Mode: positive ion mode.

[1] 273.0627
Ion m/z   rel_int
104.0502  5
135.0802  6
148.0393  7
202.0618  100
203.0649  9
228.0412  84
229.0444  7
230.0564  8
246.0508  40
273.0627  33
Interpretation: Ion C12H9N4O4+, likely [M+H]+ of C12H8N4O4; structure open. Likely class: Pteridines and derivatives. RT 3.0 min.
Ranked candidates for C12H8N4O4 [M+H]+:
  10-methyl-2,4-dioxobenzo[g]pteridine-7-carboxylic acid, Cn1c2nc(=O)[nH]c(=O)c-2nc2cc(C(=O)O)ccc21 0.25
  7-methyl-2,4-dioxo-1H-benzo[g]pteridine-8-carboxylic acid, Cc1cc2nc3c(=O)[nH]c(=O)[nH]c3nc2cc1C(=O)O 0.18
  8-methyl-2,4-dioxo-1H-benzo[g]pteridine-7-carboxylic acid, Cc1cc2nc3[nH]c(=O)[nH]c(=O)c3nc2cc1C(=O)O 0.11
  4-(2,6-dioxo-3,5-dihydropurin-8-yl)benzoic acid, O=C1NC(=O)C2N=C(c3ccc(C(=O)O)cc3)N=C2N1 0.05
  something else 0.41
Fragment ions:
  104.0502 C7H6N+
  148.0393 C8H6NO2+
  202.0618 C10H8N3O2+ (loss of C2HNO2)
  228.0412 C11H6N3O3+ (loss of CH3NO)
  230.0564 C11H8N3O3+ (loss of HNCO)
  246.0508 C11H8N3O4+ (loss of HCN)
  273.0627 C12H9N4O4+ precursor

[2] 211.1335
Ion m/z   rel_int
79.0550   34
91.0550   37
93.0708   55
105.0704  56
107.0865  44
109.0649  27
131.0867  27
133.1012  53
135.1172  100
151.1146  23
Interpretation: Ion formula C12H19O3+; adduct and structure open. RT 3.2 min.
Ranked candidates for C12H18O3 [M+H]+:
  Jasmonic acid, CCC=CCC1C(=O)CCC1CC(=O)O 0.18
  something else 0.82
Fragment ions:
  79.0550 C6H7+
  91.0550 C7H7+
  93.0708 C7H9+
  105.0704 C8H9+
  107.0865 C8H11+
  109.0649 C7H9O+
  131.0867 C10H11+ (loss of C2H8O3)
  133.1012 C10H13+ (loss of C2H6O3)
  135.1172 C10H15+ (loss of C2H4O3)

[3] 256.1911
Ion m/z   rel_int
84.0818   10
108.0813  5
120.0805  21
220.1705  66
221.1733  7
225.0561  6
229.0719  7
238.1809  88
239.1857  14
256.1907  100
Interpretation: Ion C14H26NO3+, likely [M+H]+ of C14H25NO3; structure open. RT 2.8 min.
Fragment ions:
  84.0818 C5H10N+
  108.0813 C7H10N+
  120.0805 C8H10N+
  220.1705 C14H22NO+ (loss of 2 H2O)
  238.1809 C14H24NO2+ (loss of H2O)
  256.1907 C14H26NO3+ precursor

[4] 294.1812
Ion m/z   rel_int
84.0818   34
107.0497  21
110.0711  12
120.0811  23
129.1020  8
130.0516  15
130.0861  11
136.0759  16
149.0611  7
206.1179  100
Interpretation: Ion formula probably C15H24N3O3+. RT 0.6 min.
Fragment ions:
  84.0818 C5H10N+
  107.0497 C7H7O+
  110.0711 C5H8N3+
  120.0811 C8H10N+
  129.1020 C6H13N2O+
  130.0516 C5H8NO3+
  130.0861 C6H12NO2+
  136.0759 C8H10NO+
  149.0611 C9H9O2+
  206.1179 C12H16NO2+ (loss of C3H8N2O)

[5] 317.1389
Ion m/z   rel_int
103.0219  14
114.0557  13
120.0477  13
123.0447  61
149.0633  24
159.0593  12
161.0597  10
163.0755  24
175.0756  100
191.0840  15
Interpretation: Ion formula C18H21O5+; adduct and structure open. RT 3.0 min.
Fragment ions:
  161.0597 C10H9O2+
  163.0755 C10H11O2+
  175.0756 C11H11O2+

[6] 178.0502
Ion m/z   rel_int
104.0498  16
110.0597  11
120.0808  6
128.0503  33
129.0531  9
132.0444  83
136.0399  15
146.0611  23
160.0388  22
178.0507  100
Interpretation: Ion C9H8NO3+, likely [M+H]+ of C9H7NO3; structure open. RT 2.8 min.
Ranked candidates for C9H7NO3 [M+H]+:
  4,8-dihydroxy-1H-quinolin-2-one, O=c1cc(O)c2cccc(O)c2[nH]1 0.12
  4,6-dihydroxy-1H-quinolin-2-one, O=c1cc(O)c2cc(O)ccc2[nH]1 0.05
  something else 0.83
Fragment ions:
  104.0498 C7H6N+ (loss of C2H2O3)
  132.0444 C8H6NO+ (loss of CH2O2)
  136.0399 C7H6NO2+ (loss of C2H2O)
  160.0388 C9H6NO2+ (loss of H2O)
  178.0507 C9H8NO3+ precursor

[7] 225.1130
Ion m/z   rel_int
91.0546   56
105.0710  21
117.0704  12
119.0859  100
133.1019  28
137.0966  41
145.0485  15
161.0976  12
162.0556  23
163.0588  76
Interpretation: Ion formula C12H17O4+; adduct and structure open. RT 3.2 min.
Fragment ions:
  91.0546 C7H7+
  105.0710 C8H9+
  117.0704 C9H9+
  119.0859 C9H11+
  133.1019 C10H13+ (loss of C2H4O4)
  137.0966 C9H13O+ (loss of C3H4O3)
  145.0485 C6H9O4+ (loss of C6H8)
  161.0976 C11H13O+ (loss of CH2O2 + H2O)

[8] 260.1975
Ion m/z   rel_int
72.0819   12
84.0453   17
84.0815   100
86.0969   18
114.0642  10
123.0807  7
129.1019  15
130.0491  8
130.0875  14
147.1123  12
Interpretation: Ion C12H26N3O3+, likely [M+H]+ of C12H25N3O3; structure open. Likely class: Carboxylic acids and derivatives. RT 0.4 min.
Ranked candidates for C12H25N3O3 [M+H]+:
  Lysyl-Isoleucine, CCC(C)C(NC(=O)C(N)CCCCN)C(=O)O 0.06
  H-Lys-Leu-OH, CC(C)CC(NC(=O)C(N)CCCCN)C(=O)O 0.06
  something else 0.88
Fragment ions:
  72.0819 C4H10N+
  84.0453 C4H6NO+
  84.0815 C5H10N+
  86.0969 C5H12N+
  123.0807 C8H11O+
  129.1019 C6H13N2O+
  130.0491 C5H8NO3+
  130.0875 C6H12NO2+
  147.1123 C6H15N2O2+

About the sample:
Sample origin: Mus musculus
Mass spectrometer: maXis
Study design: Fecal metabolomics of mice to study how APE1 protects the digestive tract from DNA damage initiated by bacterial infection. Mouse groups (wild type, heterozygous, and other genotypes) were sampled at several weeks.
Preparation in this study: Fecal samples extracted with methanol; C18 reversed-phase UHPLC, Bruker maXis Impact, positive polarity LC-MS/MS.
Extract: methanol
Material: feces
Method: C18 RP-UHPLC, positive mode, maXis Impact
Project: SEED Mouse Fecal
Keywords: mouse, fecal, SEED
Repository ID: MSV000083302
